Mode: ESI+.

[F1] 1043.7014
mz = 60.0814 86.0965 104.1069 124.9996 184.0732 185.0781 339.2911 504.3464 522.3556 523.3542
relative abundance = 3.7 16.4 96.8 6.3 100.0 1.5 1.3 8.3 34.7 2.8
assignment = - [C5H12N+] [C5H14NO+] [C2H6O4P+] [C5H15NO4P+] - - - - -
Annotation: The ion is C52H105N2O14P2+. Class: Glycerophospholipids. Estimated probability 0.99. Elutes at 6.4 min.

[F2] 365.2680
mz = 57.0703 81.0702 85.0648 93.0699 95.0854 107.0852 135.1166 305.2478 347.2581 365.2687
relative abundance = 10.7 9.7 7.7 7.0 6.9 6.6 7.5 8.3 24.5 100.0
assignment = [C4H9+] [C6H9+] [C5H9O+] [C7H9+] [C7H11+] [C8H11+] [C10H15+] [C20H33O2+ (C2H4O2 lost)] [C22H35O3+ (H2O lost)] [C22H37O4+ (precursor)]
Annotation: The ion is C22H37O4+. Estimated probability 1.00. Elutes at 6.5 min.

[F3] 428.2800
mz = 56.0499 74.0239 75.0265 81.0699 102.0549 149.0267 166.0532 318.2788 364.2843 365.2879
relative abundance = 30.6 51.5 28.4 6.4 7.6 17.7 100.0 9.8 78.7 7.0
assignment = [C3H6N+] [C2H4NO2+] [C3H7S+] [C6H9+] [C4H8NO2+] [C5H9O3S+] [C5H12NO3S+] [C21H36NO+ (C2H6O3S lost)] [C22H38NO3+ (CH4OS lost)] -
Annotation: Likely formula C23H41NO4S ([M+H]+, ion C23H42NO4S+). Class: Carboxylic acids and derivatives. Estimated probability 0.97. Elutes at 6.5 min.

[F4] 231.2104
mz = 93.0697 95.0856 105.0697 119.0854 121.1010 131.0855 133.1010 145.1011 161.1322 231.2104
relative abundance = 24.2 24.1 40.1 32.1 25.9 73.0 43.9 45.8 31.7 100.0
assignment = [C7H9+ (C10H18 lost)] [C7H11+ (C10H16 lost)] [C8H9+ (C9H18 lost)] [C9H11+ (C8H16 lost)] [C9H13+ (C8H14 lost)] [C10H11+ (C7H16 lost)] [C10H13+ (C7H14 lost)] [C11H13+ (C6H14 lost)] [C12H17+ (C5H10 lost)] [C17H27+ (precursor)]
Annotation: The ion is C17H27+. Estimated probability 1.00. Elutes at 6.5 min.

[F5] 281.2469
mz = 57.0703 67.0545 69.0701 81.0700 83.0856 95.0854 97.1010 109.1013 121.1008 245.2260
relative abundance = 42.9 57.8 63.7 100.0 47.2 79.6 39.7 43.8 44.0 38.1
assignment = [C4H9+] [C5H7+] [C5H9+] [C6H9+] [C6H11+ (C12H22O2 lost)] [C7H11+ (C11H22O2 lost)] [C7H13+ (C11H20O2 lost)] [C8H13+ (C10H20O2 lost)] [C9H13+ (C9H20O2 lost)] [C18H29+ (2 H2O lost)]
Annotation: C18H32O2, seen as [M+H]+: FA 18:2. Elutes at 6.5 min.

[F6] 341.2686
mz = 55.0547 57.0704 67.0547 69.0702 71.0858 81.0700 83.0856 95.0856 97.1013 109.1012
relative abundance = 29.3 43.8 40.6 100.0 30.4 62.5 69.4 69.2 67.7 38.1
assignment = [C4H7+] [C4H9+] [C5H7+] [C5H9+] [C5H11+] [C6H9+] [C6H11+] [C7H11+] [C7H13+] [C8H13+]
Annotation: The ion is C20H37O4+. Estimated probability 1.00. Elutes at 6.6 min.

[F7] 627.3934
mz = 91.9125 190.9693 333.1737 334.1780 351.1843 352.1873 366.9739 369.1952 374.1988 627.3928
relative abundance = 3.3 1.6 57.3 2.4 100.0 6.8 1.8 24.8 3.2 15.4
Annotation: Not annotated. Elutes at 6.6 min.

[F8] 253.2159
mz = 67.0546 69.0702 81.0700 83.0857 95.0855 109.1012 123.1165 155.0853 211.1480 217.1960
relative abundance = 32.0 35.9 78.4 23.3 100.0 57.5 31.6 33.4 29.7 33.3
assignment = [C5H7+ (C11H22O2 lost)] [C5H9+ (C11H20O2 lost)] [C6H9+ (C10H20O2 lost)] [C6H11+ (C10H18O2 lost)] [C7H11+ (C9H18O2 lost)] [C8H13+ (C8H16O2 lost)] [C9H15+ (C7H14O2 lost)] - - -
Annotation: The ion is C16H29O2+. Class: Fatty Acyls. Estimated probability 1.00. Elutes at 6.6 min.

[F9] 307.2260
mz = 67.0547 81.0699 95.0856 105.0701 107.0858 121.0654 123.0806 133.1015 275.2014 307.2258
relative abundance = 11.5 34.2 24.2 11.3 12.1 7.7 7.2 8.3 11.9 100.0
assignment = [C5H7+] [C6H9+] [C7H11+] [C8H9+] [C8H11+] [C8H9O+ (C11H22O2 lost)] [C8H11O+ (C11H20O2 lost)] [C10H13+ (C9H18O3 lost)] - [C19H31O3+ (precursor)]
Annotation: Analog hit: FA 17:2;O | [M+H-H2O]+ | delta +42.0106 | +C2H2O. That gives C19H31O3+. The scaffold is a hypothesis. Elutes at 6.6 min.

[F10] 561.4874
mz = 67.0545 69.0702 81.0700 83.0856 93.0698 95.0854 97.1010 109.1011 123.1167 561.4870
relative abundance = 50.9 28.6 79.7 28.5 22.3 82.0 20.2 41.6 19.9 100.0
assignment = [C5H7+] [C5H9+] [C6H9+] [C6H11+] [C7H9+] [C7H11+] [C7H13+] [C8H13+] [C9H15+] [C36H65O4+ (precursor)]
Annotation: The ion is C36H65O4+. Estimated probability 1.00. Elutes at 6.7 min.

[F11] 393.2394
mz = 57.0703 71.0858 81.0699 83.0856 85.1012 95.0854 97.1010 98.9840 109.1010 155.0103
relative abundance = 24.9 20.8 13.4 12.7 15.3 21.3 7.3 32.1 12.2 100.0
assignment = [C4H9+] [C5H11+] [C6H9+] [C6H11+] [C6H13+] [C7H11+] [C7H13+] [H4O4P+] [C8H13+] [C3H8O5P+]
Annotation: The ion is C19H38O6P+. Class: Glycerophospholipids. Estimated probability 1.00. Elutes at 6.7 min.
Possible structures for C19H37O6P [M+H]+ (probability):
  CPA(16:0/0:0), CCCCCCCCCCCCCCCC(=O)OCC1COP(=O)(O)O1, p=0.30
  other, p=0.70

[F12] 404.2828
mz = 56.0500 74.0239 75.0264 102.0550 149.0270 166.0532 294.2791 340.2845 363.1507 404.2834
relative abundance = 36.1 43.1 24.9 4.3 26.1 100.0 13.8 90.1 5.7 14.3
assignment = [C3H6N+] [C2H4NO2+] [C3H7S+] [C4H8NO2+] [C5H9O3S+] [C5H12NO3S+] [C19H36NO+ (C2H6O3S lost)] [C20H38NO3+ (CH4OS lost)] - [C21H42NO4S+ (precursor)]
Annotation: Likely formula C21H41NO4S ([M+H]+, ion C21H42NO4S+). Class: Carboxylic acids and derivatives. Estimated probability 1.00. Elutes at 6.7 min.
Possible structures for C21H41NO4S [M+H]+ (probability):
  2-(hexadecanoylamino)-4-methylsulfinylbutanoic acid, CCCCCCCCCCCCCCCC(=O)NC(CCS(C)=O)C(=O)O (in silico), p=0.16
  other, p=0.84

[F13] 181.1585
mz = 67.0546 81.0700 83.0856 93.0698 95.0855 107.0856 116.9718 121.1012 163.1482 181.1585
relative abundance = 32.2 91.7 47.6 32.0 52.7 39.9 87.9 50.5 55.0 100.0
assignment = [C5H7+ (C7H14O lost)] [C6H9+ (C6H12O lost)] [C6H11+ (C6H10O lost)] [C7H9+ (C5H12O lost)] [C7H11+ (C5H10O lost)] [C8H11+ (C4H10O lost)] - [C9H13+ (C3H8O lost)] [C12H19+ (H2O lost)] [C12H21O+ (precursor)]
Annotation: The ion is C12H21O+. Estimated probability 1.00. Elutes at 6.8 min.

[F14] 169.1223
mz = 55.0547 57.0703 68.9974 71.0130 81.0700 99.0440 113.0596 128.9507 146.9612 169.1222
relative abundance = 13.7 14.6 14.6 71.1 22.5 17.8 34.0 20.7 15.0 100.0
assignment = [C4H7+ (C6H10O2 lost)] [C4H9+ (C6H8O2 lost)] [C3HO2+ (C7H16 lost)] [C3H3O2+ (C7H14 lost)] [C6H9+ (C4H8O2 lost)] [C5H7O2+ (C5H10 lost)] [C6H9O2+ (C4H8 lost)] - - [C10H17O2+ (precursor)]
Annotation: The ion is C10H17O2+. Estimated probability 1.00. Elutes at 6.8 min.

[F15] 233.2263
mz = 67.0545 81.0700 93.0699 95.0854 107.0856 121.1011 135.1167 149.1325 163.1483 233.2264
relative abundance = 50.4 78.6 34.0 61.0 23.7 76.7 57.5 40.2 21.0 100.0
assignment = [C5H7+ (C12H22 lost)] [C6H9+ (C11H20 lost)] [C7H9+ (C10H20 lost)] [C7H11+ (C10H18 lost)] [C8H11+ (C9H18 lost)] [C9H13+ (C8H16 lost)] [C10H15+ (C7H14 lost)] [C11H17+ (C6H12 lost)] [C12H19+ (C5H10 lost)] [C17H29+ (precursor)]
Annotation: The ion is C17H29+. Estimated probability 1.00. Elutes at 6.8 min.

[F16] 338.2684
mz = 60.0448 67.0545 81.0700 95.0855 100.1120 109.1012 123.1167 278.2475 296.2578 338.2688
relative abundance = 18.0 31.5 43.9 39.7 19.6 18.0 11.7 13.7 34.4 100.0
assignment = [C2H6NO+] [C5H7+] [C6H9+] [C7H11+] [C6H14N+] [C8H13+] [C9H15+] [C18H32NO+ (C2H4O2 lost)] [C18H34NO2+ (C2H2O lost)] [C20H36NO3+ (precursor)]
Annotation: The ion is C20H36NO3+. Estimated probability 1.00. Elutes at 6.9 min.

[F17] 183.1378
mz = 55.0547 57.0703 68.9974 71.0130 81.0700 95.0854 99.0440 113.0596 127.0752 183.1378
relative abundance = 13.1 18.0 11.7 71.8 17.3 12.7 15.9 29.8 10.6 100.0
assignment = [C4H7+ (C7H12O2 lost)] [C4H9+ (C7H10O2 lost)] [C3HO2+ (C8H18 lost)] [C3H3O2+ (C8H16 lost)] [C6H9+ (C5H10O2 lost)] [C7H11+ (C4H8O2 lost)] [C5H7O2+ (C6H12 lost)] [C6H9O2+ (C5H10 lost)] [C7H11O2+ (C4H8 lost)] [C11H19O2+ (precursor)]
Annotation: The ion is C11H19O2+. Estimated probability 1.00. Elutes at 6.9 min.

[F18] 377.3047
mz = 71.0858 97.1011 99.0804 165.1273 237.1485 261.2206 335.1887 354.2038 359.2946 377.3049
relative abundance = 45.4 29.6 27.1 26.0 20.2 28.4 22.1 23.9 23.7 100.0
assignment = [C5H11+] [C7H13+] [C6H11O+] [C11H17O+] [C14H21O3+ (C10H20 lost)] [C18H29O+ (C6H12O2 lost)] - - [C24H39O2+ (H2O lost)] [C24H41O3+ (precursor)]
Annotation: The ion is C24H41O3+. Estimated probability 0.96. Elutes at 6.9 min.

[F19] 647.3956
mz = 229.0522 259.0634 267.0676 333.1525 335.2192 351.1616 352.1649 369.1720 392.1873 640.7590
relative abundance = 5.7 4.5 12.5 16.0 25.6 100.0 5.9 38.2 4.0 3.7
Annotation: Unknown. Elutes at 6.9 min.

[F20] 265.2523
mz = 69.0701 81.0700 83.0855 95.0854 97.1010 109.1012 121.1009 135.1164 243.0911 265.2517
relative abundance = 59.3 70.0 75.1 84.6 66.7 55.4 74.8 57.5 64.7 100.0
assignment = [C5H9+ (C13H24O lost)] [C6H9+ (C12H24O lost)] [C6H11+ (C12H22O lost)] [C7H11+ (C11H22O lost)] [C7H13+ (C11H20O lost)] [C8H13+ (C10H20O lost)] [C9H13+ (C9H20O lost)] [C10H15+ (C8H18O lost)] - [C18H33O+ (precursor)]
Annotation: The ion is C18H33O+. Class: Fatty Acyls. Estimated probability 1.00. Elutes at 6.9 min.

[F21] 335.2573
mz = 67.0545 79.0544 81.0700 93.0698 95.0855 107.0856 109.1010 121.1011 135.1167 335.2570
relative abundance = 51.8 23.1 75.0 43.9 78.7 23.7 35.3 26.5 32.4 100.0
assignment = [C5H7+] [C6H7+] [C6H9+] [C7H9+] [C7H11+] [C8H11+] [C8H13+] [C9H13+] [C10H15+] [C21H35O3+ (precursor)]
Annotation: The ion is C21H35O3+. Estimated probability 1.00. Elutes at 6.9 min.

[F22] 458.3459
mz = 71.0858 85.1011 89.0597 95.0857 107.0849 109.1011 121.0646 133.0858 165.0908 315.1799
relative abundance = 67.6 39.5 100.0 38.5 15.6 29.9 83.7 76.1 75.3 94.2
assignment = [C5H11+] [C6H13+] - [C7H11+] [C8H11+] [C8H13+] [C8H9O+] - [C10H13O2+] [C16H27O6+ (C9H21N lost)]
Annotation: Likely formula C25H44O6 ([M+NH4]+, ion C25H48NO6+). Estimated probability 0.95. Elutes at 6.9 min.
Possible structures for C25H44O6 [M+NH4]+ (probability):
  CCCCCCC(C)(C)c1ccc(OCCOCCOCCOCCOCCO)cc1, p=0.15
  CCCCCCCCCc1ccc(OCCOCCOCCOCCOCCO)cc1, p=0.12
  other, p=0.73

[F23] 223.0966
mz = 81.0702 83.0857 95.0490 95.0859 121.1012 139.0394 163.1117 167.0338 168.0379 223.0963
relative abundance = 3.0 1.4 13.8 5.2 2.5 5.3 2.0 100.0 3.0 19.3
assignment = - - [C6H7O+ (C6H8O3 lost)] [C7H11+ (C5H4O4 lost)] - [C7H7O3+ (C5H8O lost)] - [C8H7O4+ (C4H8 lost)] - [C12H15O4+ (precursor)]
Annotation: Likely formula C12H14O4 ([M+H]+, ion C12H15O4+). Estimated probability 0.96. Elutes at 7.0 min.

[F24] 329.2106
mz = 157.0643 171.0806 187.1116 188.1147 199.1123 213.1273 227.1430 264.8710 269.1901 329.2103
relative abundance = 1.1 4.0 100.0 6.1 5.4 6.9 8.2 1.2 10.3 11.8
assignment = - - [C13H15O+ (C8H14O2 lost)] - [C14H15O+ (C7H14O2 lost)] [C15H17O+ (C6H12O2 lost)] [C16H19O+ (C5H10O2 lost)] - [C19H25O+ (C2H4O2 lost)] [C21H29O3+ (precursor)]
Annotation: The ion is C21H29O3+. Class: Prenol lipids. Estimated probability 1.00. Elutes at 7.0 min.

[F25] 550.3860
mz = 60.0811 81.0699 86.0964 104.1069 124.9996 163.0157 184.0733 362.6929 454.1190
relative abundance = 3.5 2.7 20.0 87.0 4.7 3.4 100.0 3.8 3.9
assignment = - - [C5H12N+] [C5H14NO+] [C2H6O4P+] - [C5H15NO4P+] - -
Annotation: Level 3: LPC 20:1 | C28H56NO7P | [M+H]+. The chain is known only by its carbons and double bonds. Elutes at 7.1 min.

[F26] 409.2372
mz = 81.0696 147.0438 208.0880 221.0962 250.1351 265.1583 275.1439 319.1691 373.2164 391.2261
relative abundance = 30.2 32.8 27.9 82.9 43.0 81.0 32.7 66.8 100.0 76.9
assignment = [C6H9+] [C9H7O2+] [C15H12O+•] [C16H13O+ (C10H20O3 lost)] [C18H18O+•] [C19H21O+ (C7H12O3 lost)] [C20H19O+ (C6H14O3 lost)] [C22H23O2+ (C4H10O2 lost)] [C26H29O2+ (2 H2O lost)] [C26H31O3+ (H2O lost)]
Annotation: Ion formula probably C26H33O4+. Estimated probability 0.74. Elutes at 7.1 min.

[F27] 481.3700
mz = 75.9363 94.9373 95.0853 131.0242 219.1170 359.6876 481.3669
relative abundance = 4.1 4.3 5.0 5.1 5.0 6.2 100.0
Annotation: No confident match or formula. Elutes at 7.1 min.

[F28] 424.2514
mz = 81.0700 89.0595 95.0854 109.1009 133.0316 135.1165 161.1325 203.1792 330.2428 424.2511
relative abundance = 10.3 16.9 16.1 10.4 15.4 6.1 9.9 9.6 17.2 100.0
assignment = [C6H9+] - [C7H11+] [C8H13+] [C5H9O2S+] [C10H15+] [C12H17+] [C15H23+] [C21H32NO2+ (C2H6O2S lost)] [C23H38NO4S+ (precursor)]
Annotation: The ion is C23H38NO4S+. Estimated probability 0.96. Elutes at 7.1 min.

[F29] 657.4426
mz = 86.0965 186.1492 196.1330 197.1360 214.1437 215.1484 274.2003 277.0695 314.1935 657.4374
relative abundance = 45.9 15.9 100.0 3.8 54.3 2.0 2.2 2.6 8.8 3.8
assignment = [C5H12N+] [C10H20NO2+] [C11H18NO2+] - [C11H20NO3+] - - - - [C33H61N4O9+ (precursor)]
Annotation: Putatively Enniatin B (C33H57N3O9, [M+NH4]+): C(C)(C)C1OC(=O)C(C(C)C)N(C)C(=O)C(C(C)C)OC(=O)C(C(C)C)N(C)C(=O)C(C(C)C)OC(=O)C(C(C)C)N(C)C1=O Stereochemistry is not determined. Elutes at 7.2 min.

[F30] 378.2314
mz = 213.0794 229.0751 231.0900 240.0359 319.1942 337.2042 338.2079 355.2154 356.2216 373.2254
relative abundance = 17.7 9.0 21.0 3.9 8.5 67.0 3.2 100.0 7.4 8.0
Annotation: Not annotated. Elutes at 7.2 min.

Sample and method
Source given for the study: C57BL/6N
Instrument: Q Exactive
Preparation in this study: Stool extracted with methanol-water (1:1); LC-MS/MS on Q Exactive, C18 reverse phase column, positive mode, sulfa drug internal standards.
Extract: methanol-water (1:1)
Latitude and longitude as deposited: 42.06 N, 87.67 W
Time: post stress
Method: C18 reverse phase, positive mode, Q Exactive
Material: control food
Title: ONR Primary - Stool
